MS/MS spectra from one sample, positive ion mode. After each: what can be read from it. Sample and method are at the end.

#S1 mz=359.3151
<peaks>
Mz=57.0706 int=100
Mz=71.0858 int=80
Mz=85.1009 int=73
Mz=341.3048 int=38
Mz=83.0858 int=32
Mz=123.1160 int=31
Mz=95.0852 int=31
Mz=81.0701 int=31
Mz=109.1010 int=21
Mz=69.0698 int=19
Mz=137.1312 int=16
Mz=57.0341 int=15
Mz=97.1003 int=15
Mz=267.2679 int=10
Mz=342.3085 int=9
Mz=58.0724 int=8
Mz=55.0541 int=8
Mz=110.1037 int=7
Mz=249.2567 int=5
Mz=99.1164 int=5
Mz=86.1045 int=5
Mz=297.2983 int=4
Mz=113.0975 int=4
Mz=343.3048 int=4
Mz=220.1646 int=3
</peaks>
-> C21H42O4, seen as [M+H]+: MG 18:0. Compound class: monoacylglycerol. Observed at 9.7 min.
Annotated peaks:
  55.0541 C4H7+
  57.0341 C3H5O+
  57.0706 C4H9+
  69.0698 C5H9+
  71.0858 C5H11+
  81.0701 C6H9+
  83.0858 C6H11+
  85.1009 C6H13+
  95.0852 C7H11+
  97.1003 C7H13+
  99.1164 C7H15+
  109.1010 C8H13+
  123.1160 C9H15+
  249.2567 C18H33+
  267.2679 C18H35O+ (C3H8O3 lost)
  341.3048 C21H41O3+ (H2O lost)

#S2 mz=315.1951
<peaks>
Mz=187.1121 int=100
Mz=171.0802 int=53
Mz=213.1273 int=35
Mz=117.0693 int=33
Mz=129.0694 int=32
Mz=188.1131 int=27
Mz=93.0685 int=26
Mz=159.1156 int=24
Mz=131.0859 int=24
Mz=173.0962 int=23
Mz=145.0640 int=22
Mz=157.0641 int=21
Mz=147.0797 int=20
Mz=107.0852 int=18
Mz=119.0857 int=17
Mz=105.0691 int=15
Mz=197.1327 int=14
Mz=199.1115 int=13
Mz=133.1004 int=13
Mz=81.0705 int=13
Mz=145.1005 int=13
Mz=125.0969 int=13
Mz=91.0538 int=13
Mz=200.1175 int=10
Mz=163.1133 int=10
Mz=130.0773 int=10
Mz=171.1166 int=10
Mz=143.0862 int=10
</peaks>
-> Ion C20H27O3+, likely [M+H]+ of C20H26O3; structure open. Likely class: Prenol lipids. (p = 0.85). Observed at 5.8 min.
Annotated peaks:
  81.0705 C6H9+
  91.0538 C7H7+
  105.0691 C8H9+
  107.0852 C8H11+
  117.0693 C9H9+
  119.0857 C9H11+
  125.0969 C8H13O+
  129.0694 C10H9+
  131.0859 C10H11+
  133.1004 C10H13+
  143.0862 C11H11+
  145.0640 C10H9O+
  145.1005 C11H13+
  147.0797 C10H11O+
  157.0641 C11H9O+
  159.1156 C12H15+
  171.0802 C12H11O+
  171.1166 C13H15+
  173.0962 C12H13O+
  187.1121 C13H15O+
  197.1327 C15H17+
  199.1115 C14H15O+
  213.1273 C15H17O+
Candidates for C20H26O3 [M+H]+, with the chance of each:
  0.19 CC(C)c1ccc2c(c1)C(=O)CC1C(C)(C(=O)O)CCCC21C
  0.08 CC(C)c1ccc2c(c1)C(=O)CC1C(C)(OC=O)CCCC21C
  0.73 not listed

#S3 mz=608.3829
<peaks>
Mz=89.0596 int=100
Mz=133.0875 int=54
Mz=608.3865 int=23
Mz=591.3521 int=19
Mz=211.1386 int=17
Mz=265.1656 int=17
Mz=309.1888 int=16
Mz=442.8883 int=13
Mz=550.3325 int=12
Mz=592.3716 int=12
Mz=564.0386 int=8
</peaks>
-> Composition C26H58NO14+; not identified further. Likely class: Organooxygen compounds. (p = 0.96). Observed at 2.3 min.
Annotated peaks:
  89.0596 C4H9O2+
  265.1656 C12H25O6+
  309.1888 C14H29O7+
  608.3865 C26H58NO14+ precursor

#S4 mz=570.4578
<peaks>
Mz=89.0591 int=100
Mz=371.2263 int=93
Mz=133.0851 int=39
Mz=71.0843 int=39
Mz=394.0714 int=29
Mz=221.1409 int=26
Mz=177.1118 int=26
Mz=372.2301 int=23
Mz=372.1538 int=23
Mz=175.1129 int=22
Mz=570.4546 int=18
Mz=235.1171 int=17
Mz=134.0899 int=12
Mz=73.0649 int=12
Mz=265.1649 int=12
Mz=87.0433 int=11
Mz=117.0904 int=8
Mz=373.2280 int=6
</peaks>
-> Composition C29H64NO9+; not identified further. Likely class: Organooxygen compounds. (p = 0.97). Observed at 7.9 min.
Annotated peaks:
  73.0649 C4H9O+
  87.0433 C4H7O2+
  89.0591 C4H9O2+
  117.0904 C6H13O2+
  133.0851 C6H13O3+
  177.1118 C8H17O4+
  221.1409 C13H19NO2+•
  235.1171 C10H19O6+
  265.1649 C12H25O6+
  371.2263 C16H35O9+
  570.4546 C29H64NO9+ precursor

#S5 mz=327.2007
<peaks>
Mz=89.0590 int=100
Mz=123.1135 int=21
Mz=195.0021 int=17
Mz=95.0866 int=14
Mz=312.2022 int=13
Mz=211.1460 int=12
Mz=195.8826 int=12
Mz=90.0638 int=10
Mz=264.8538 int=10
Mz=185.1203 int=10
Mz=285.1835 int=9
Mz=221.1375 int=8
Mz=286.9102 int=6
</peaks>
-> Composition C14H31O8+; not identified further. Likely class: Organooxygen compounds. Possibly formed in the source. (p = 0.96). Observed at 2.4 min.
Annotated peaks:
  89.0590 C4H9O2+
  221.1375 C10H21O5+

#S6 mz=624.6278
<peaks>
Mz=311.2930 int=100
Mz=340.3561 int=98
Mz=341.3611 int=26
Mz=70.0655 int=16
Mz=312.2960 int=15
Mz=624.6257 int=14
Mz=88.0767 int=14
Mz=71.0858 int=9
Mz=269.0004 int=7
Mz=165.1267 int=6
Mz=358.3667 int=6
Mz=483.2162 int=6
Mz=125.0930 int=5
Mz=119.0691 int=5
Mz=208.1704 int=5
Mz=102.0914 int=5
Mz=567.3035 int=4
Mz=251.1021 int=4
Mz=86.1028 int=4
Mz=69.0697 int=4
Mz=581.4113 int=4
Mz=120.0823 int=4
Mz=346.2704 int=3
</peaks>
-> Ion C40H82NO3+, likely [M+H]+ of C40H81NO3; structure open. Likely class: Fatty Acyls. (p = 0.93). Observed at 9.6 min.
Annotated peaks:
  70.0655 C4H8N+
  71.0858 C5H11+
  102.0914 C5H12NO+
  119.0691 C5H11O3+
  165.1267 C11H17O+
  208.1704 C13H22NO+
  311.2930 C20H39O2+
  340.3561 C22H46NO+
  358.3667 C22H48NO2+
  624.6257 C40H82NO3+ precursor
Candidates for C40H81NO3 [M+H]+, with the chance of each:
  0.54 2-[2-hydroxyethyl(octadecyl)amino]ethyl octadecanoate, CCCCCCCCCCCCCCCCCCN(CCO)CCOC(=O)CCCCCCCCCCCCCCCCC
  0.46 not listed

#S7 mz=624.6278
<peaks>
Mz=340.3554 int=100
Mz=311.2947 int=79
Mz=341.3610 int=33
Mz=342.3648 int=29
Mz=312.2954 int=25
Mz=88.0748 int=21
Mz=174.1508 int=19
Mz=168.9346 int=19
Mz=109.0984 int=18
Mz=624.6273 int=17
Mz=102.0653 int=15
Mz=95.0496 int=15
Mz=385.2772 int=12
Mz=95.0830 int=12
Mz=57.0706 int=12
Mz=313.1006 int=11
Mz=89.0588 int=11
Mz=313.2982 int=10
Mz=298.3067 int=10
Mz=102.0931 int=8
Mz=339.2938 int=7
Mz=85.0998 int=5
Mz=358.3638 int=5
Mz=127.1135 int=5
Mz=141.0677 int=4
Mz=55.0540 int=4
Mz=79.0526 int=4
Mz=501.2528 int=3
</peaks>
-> Ion C40H82NO3+, likely [M+H]+ of C40H81NO3; structure open. Likely class: Fatty Acyls. (p = 0.91). Observed at 8.8 min.
Annotated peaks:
  55.0540 C4H7+
  57.0706 C4H9+
  88.0748 C4H10NO+
  95.0496 C6H7O+
  311.2947 C20H39O2+
  340.3554 C22H46NO+
  624.6273 C40H82NO3+ precursor
Candidates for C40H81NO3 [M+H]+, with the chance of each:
  0.53 2-[2-hydroxyethyl(octadecyl)amino]ethyl octadecanoate, CCCCCCCCCCCCCCCCCCN(CCO)CCOC(=O)CCCCCCCCCCCCCCCCC
  0.47 not listed

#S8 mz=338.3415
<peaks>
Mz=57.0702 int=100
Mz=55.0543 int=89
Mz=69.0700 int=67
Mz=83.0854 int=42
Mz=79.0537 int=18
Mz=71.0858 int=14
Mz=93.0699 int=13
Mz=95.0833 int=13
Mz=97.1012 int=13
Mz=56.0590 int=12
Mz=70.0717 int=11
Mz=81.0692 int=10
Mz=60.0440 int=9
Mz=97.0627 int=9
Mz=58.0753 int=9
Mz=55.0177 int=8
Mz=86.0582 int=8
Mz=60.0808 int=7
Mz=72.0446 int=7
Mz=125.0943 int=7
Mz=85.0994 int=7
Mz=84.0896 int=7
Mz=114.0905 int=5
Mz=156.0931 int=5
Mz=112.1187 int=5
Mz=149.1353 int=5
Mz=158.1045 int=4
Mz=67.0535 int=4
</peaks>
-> Composition C22H44NO+; not identified further. Likely class: Fatty Acyls. (p = 1.00). Observed at 10.7 min.
Annotated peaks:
  55.0177 C3H3O+
  55.0543 C4H7+
  57.0702 C4H9+
  60.0440 C2H6NO+
  60.0808 C3H10N+
  67.0535 C5H7+
  69.0700 C5H9+
  71.0858 C5H11+
  72.0446 C3H6NO+
  79.0537 C6H7+
  81.0692 C6H9+
  83.0854 C6H11+
  93.0699 C7H9+
  97.1012 C7H13+
  114.0905 C6H12NO+

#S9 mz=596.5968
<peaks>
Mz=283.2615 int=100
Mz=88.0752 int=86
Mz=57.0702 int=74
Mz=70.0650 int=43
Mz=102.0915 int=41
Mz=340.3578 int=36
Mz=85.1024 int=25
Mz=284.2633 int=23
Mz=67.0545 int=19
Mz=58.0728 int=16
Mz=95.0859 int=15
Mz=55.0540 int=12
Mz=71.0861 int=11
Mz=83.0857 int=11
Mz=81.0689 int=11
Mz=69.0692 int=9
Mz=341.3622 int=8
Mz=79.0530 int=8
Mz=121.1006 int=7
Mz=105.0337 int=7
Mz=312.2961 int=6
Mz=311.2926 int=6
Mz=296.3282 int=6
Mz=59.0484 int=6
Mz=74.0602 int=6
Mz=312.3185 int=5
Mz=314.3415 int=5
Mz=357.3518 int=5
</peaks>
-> Composition C38H78NO3+; not identified further. (p = 1.00). Observed at 10.8 min.
Annotated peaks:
  55.0540 C4H7+
  57.0702 C4H9+
  59.0484 C3H7O+
  67.0545 C5H7+
  69.0692 C5H9+
  71.0861 C5H11+
  81.0689 C6H9+
  83.0857 C6H11+
  95.0859 C7H11+
  121.1006 C9H13+
  283.2615 C18H35O2+
  311.2926 C20H39O2+
  314.3415 C20H44NO+
  340.3578 C22H46NO+

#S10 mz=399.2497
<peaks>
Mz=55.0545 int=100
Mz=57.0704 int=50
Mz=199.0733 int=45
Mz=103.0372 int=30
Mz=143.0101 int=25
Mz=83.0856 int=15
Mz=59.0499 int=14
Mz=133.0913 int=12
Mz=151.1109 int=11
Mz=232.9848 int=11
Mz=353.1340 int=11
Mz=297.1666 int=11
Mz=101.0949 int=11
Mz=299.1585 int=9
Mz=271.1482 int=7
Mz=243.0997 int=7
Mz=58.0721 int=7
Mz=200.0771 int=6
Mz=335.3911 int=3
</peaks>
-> Tri(butoxyethyl)phosphate, CCCCOCCOP(=O)(OCCOCCCC)OCCOCCCC; C18H39O7P, [M+H]+. No standard was run. Likely class: Organic phosphoric acids and derivatives. (p = 0.90). Observed at 6.6 min.
Annotated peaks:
  55.0545 C4H7+
  57.0704 C4H9+
  59.0499 C3H7O+
  83.0856 C6H11+
  143.0101 C2H8O5P+
  151.1109 C10H15O+
  199.0733 C6H16O5P+
  243.0997 C8H20O6P+
Candidates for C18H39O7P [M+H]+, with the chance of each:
  0.90 Tri(butoxyethyl)phosphate, CCCCOCCOP(=O)(OCCOCCCC)OCCOCCCC
  0.10 not listed

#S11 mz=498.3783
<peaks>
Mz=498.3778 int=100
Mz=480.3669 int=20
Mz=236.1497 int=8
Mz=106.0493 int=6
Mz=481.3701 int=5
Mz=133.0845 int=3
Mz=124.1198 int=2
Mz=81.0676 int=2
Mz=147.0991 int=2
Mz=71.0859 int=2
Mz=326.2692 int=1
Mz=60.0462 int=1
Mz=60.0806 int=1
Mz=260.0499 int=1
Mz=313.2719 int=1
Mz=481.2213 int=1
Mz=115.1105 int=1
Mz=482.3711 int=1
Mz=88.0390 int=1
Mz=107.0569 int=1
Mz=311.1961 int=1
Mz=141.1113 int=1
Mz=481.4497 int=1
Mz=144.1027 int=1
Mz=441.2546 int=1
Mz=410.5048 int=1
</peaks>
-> Fragments are those of a lyso-DGTS or lyso-DGTA betaine lipid. Mass fits LDGTS 18:2, C28H51NO6, as [M+H]+. Observed at 6.4 min.
Annotated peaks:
  71.0859 C5H11+
  88.0390 C3H6NO2+
  106.0493 C3H8NO3+
  236.1497 C10H22NO5+
  313.2719 C19H37O3+
  326.2692 C19H36NO3+
  480.3669 C28H50NO5+ (H2O lost)
  498.3778 C28H52NO6+ precursor

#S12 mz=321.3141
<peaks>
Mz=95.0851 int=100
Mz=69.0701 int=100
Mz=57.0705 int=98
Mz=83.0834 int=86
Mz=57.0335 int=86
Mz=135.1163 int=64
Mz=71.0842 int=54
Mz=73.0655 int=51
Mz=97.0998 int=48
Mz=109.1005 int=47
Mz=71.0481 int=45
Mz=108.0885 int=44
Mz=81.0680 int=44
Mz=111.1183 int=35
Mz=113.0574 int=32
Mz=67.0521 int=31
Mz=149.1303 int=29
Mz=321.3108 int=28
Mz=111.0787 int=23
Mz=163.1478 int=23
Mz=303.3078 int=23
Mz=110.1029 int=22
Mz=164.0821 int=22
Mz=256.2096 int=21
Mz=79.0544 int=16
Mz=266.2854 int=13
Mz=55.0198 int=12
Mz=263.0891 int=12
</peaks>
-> Composition C22H41O+; not identified further. (p = 0.97). Observed at 10.5 min.
Annotated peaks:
  57.0335 C3H5O+
  57.0705 C4H9+
  69.0701 C5H9+
  71.0481 C4H7O+
  73.0655 C4H9O+
  79.0544 C6H7+
  95.0851 C7H11+
  109.1005 C8H13+
  135.1163 C10H15+
  163.1478 C12H19+

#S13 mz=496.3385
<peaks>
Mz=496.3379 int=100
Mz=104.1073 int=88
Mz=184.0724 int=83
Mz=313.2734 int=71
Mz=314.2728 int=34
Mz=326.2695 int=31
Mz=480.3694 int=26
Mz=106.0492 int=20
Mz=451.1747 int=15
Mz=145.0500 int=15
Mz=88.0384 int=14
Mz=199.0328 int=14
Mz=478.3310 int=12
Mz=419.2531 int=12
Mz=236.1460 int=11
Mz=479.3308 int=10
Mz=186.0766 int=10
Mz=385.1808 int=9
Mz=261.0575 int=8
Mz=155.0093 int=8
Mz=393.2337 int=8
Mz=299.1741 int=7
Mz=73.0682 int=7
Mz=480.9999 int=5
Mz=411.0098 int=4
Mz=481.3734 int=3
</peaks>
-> Level 3: LPC 16:0 | C24H50NO7P | [M+H]+. The spectrum gives chain length, not branching or attachment site. Observed at 6.2 min.
Annotated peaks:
  88.0384 C3H6NO2+
  104.1073 C5H14NO+
  106.0492 C3H8NO3+
  145.0500 C6H9O4+
  155.0093 C3H8O5P+
  184.0724 C5H15NO4P+
  313.2734 C19H37O3+
  326.2695 C19H36NO3+
  419.2531 C21H40O6P+ (C3H11NO lost)
  478.3310 C24H49NO6P+ (H2O lost)
  496.3379 C24H51NO7P+ precursor

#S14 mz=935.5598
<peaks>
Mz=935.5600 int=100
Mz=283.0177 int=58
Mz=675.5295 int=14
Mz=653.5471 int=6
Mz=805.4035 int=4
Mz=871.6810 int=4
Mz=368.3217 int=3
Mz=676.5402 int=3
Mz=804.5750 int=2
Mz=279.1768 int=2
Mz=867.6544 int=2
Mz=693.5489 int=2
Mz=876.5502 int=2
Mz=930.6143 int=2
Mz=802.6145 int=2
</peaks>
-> Lipid PI 40:5 (C49H85O13P, [M+Na]+); chains and positions are not fixed. (p = 0.93). Observed at 11.5 min.
Annotated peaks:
  283.0177 C6H13NaO9P+
  935.5600 C49H85NaO13P+ precursor

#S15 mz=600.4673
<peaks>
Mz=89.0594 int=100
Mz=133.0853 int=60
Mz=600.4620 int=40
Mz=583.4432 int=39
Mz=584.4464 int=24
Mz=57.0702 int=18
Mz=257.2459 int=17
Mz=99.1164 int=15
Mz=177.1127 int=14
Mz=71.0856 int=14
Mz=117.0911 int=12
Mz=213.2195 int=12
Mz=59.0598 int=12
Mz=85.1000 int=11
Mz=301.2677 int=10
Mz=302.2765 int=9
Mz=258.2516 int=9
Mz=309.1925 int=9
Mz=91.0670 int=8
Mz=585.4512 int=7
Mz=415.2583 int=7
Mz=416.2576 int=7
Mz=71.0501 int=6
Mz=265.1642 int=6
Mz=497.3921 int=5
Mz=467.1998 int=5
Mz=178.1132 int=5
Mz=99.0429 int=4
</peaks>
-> Level 3: C30H62O10 | [M+NH4]+ | Polidocanol or isomer | CCCCCCCCCCCCOCCOCCOCCOCCOCCOCCOCCOCCOCCO Chain isomers are possible. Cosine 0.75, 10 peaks. Observed at 7.5 min.
Annotated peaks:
  57.0702 C4H9+
  71.0856 C5H11+
  85.1000 C6H13+
  89.0594 C4H9O2+
  117.0911 C6H13O2+
  133.0853 C6H13O3+
  177.1127 C8H17O4+
  257.2459 C16H33O2+
  600.4620 C30H66NO10+ precursor

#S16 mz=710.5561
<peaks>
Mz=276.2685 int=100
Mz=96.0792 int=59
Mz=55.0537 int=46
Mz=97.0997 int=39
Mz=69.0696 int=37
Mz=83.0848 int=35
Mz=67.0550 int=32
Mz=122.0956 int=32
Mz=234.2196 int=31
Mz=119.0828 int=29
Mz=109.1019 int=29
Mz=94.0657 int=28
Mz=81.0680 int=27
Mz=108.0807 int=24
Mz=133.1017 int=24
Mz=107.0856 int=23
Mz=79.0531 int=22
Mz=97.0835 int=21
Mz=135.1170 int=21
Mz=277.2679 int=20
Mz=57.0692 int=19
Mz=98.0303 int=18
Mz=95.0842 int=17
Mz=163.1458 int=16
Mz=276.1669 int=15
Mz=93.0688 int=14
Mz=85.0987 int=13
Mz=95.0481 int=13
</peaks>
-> Composition C41H76NO8+; not identified further. Likely class: Sphingolipids. (p = 0.98). Observed at 11.1 min.
Annotated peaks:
  55.0537 C4H7+
  57.0692 C4H9+
  67.0550 C5H7+
  69.0696 C5H9+
  83.0848 C6H11+
  93.0688 C7H9+
  94.0657 C6H8N+
  95.0481 C6H7O+
  107.0856 C8H11+
  108.0807 C7H10N+
  109.1019 C8H13+
  122.0956 C8H12N+
  133.1017 C10H13+
  135.1170 C10H15+
  276.2685 C19H34N+

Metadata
Sample origin: Tolypocladium inflatum
Instrument: 6545 Q-TOF LC/MS
Study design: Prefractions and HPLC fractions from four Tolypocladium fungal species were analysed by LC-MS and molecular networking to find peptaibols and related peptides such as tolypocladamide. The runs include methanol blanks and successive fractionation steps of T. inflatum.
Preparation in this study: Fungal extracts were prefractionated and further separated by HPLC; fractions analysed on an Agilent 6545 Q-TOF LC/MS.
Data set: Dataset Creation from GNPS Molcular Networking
Keywords: fungi, peptaibols, peptaibiotics, tolypocladamide
